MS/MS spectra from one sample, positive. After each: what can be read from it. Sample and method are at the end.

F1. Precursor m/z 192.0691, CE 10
# Big peaks
192.0691 [C7H14NO3S+ precursor] 115.0392 [C5H7O3+ (C2H7NS lost)] 78.0374 [C2H8NS+]
# Mid-size peaks
71.0493 [C4H7O+]
# Small peaks
174.0763 146.0814 [C6H12NO3+ (CH2S lost)] 61.0108 [C2H5S+] 120.0657 [C4H10NO3+ (C3H4S lost)] 150.0665 69.0337 132.0658 150.9358 168.9464 148.9885 74.0603 173.9731
Interpretation: Ion C7H14NO3S+, likely [M+H]+ of C7H13NO3S; structure open.

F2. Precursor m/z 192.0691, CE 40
# Big peaks
69.0337 [C4H5O+] 115.0392 [C5H7O3+ (C2H7NS lost)] 71.0494 [C4H7O+] 61.0108 [C2H5S+]
# Mid-size peaks
106.9666 74.0603 [C3H8NO+] 146.0601 78.0374 [C2H8NS+] 146.0966 165.0772 68.0497 [C4H6N+] 56.9650
# Small peaks
89.9639 [CNO2S+] 56.0496 [C3H6N+] 95.0605 97.0286 [C5H5O2+ (C2H9NOS lost)] 122.0715 147.0669 118.0653 147.1043 133.0888 124.9771 87.0442 163.0391 98.0965 80.0496 119.0491 91.0542 90.9477 130.0652 132.0809 136.0756 84.0444
Interpretation: Composition C7H14NO3S+; not identified further.

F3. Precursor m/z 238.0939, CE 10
# Big peaks
238.0939 [C9H12N5O3+ precursor]
# Small peaks
220.0834 [C9H10N5O2+ (H2O lost)] 210.0065 194.0677 [C7H8N5O2+ (C2H4O lost)] 147.0638
Interpretation: Ion C9H12N5O3+, likely [M+H]+ of C9H11N5O3; structure open. Class: Pteridines and derivatives.
Candidates for C9H11N5O3 [M+H]+, with the chance of each: Biopterin, CC(O)C(O)c1cnc2[nH]c(=N)nc(O)c2n1: 0.32; Primapterin, CC(O)C(O)c1cnc2c(=O)[nH]c(N)nc2n1: 0.12; Cc1nn(CCO)c2nc(N)[nH]c(=O)c2c1=O: 0.05; other: 0.51

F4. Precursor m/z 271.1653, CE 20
# Big peaks
169.1336 [C9H17N2O+]
# Mid-size peaks
100.0759 [C5H10NO+] 271.1652 [C13H23N2O4+ precursor] 253.1547 [C13H21N2O3+ (H2O lost)]
# Small peaks
225.1069 227.1754 [C12H23N2O2+ (CO2 lost)] 70.0653
Interpretation: Tentative composition C13H23N2O4+.

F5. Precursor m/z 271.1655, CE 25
# Big peaks
169.1337 [C9H17N2O+] 100.0759 [C5H10NO+]
# Small peaks
70.0653 271.1658 [C13H23N2O4+ precursor] 253.1549 225.1069 227.1755
Interpretation: Tentative composition C13H23N2O4+.

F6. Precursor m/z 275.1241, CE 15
# Big peaks
275.1240 [C11H19N2O6+ precursor] 125.0712 [C6H9N2O+] 257.1136 [C11H17N2O5+ (H2O lost)]
# Small peaks
143.0819
Interpretation: Ion C11H19N2O6+, likely [M+H]+ of C11H18N2O6; structure open.

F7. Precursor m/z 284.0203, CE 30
# Big peaks
187.0368 [C9H8NaO3+ (H3NO3S lost)] 204.0634 [C9H11NNaO3+ (SO3 lost)]
# Mid-size peaks
158.0579 [C8H9NNaO+] 89.0600 [C4H9O2+]
# Small peaks
114.0664 238.0147 152.0569 274.0235 113.0586 284.0206 [C9H11NNaO6S+ precursor]
Interpretation: Ion C9H11NNaO6S+, likely [M+Na]+ of C9H11NO6S; structure open.
Candidates for C9H11NO6S [M+Na]+, with the chance of each: tyrosine O-sulfate, NC(Cc1ccc(OS(=O)(=O)O)cc1)C(=O)O: 0.21; N-sulfotyrosine, O=C(O)C(Cc1ccc(O)cc1)NS(=O)(=O)O: 0.05; other: 0.74

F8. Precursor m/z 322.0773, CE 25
# Big peaks
212.0557 [C9H10NO5+] 250.0251 194.0452 [C9H8NO4+] 84.0447 [C4H6NO+] 240.0507 [C10H10NO6+ (CH6O4 lost)] 216.0329 130.0502 [C5H8NO3+] 258.0611 [C10H12NO7+ (CH2O2 + H2O lost)]
# Mid-size peaks
222.0401 [C10H8NO5+] 146.0602 [C9H8NO+] 174.0401 [C6H8NO5+] 102.0553 [C4H8NO2+] 182.0815 [C9H12NO3+] 268.0357 262.0382 232.0147 184.0043 156.0296 [C6H6NO4+] 165.0550 [C9H9O3+] 276.0717 [C10H14NO8+ (CH2O2 lost)] 136.0760 [C8H10NO+] 145.0498 [C6H9O4+] 85.0286 [C4H5O2+] 279.0246 156.0769 217.9958
# Small peaks
294.0516 129.0185 [C5H5O4+] 276.0410 221.0922 226.0351 261.9850 286.0565 230.0663 276.9546 278.0969
Interpretation: Ion C11H16NO10+, likely [M+H]+ of C11H15NO10; structure open. Class: Carboxylic acids and derivatives.
Candidates for C11H15NO10 [M+H]+, with the chance of each: O=C(O)CCC(NC(=O)CC(O)(CC(=O)O)C(=O)O)C(=O)O: 0.30; O=C(O)CCC(NC(=O)C(O)(CC(=O)O)CC(=O)O)C(=O)O: 0.23; NC(CCC(=O)O)C(=O)OC(CC(=O)O)(CC(=O)O)C(=O)O: 0.05; other: 0.42

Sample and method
Species named by the depositors: Homo sapiens
Study: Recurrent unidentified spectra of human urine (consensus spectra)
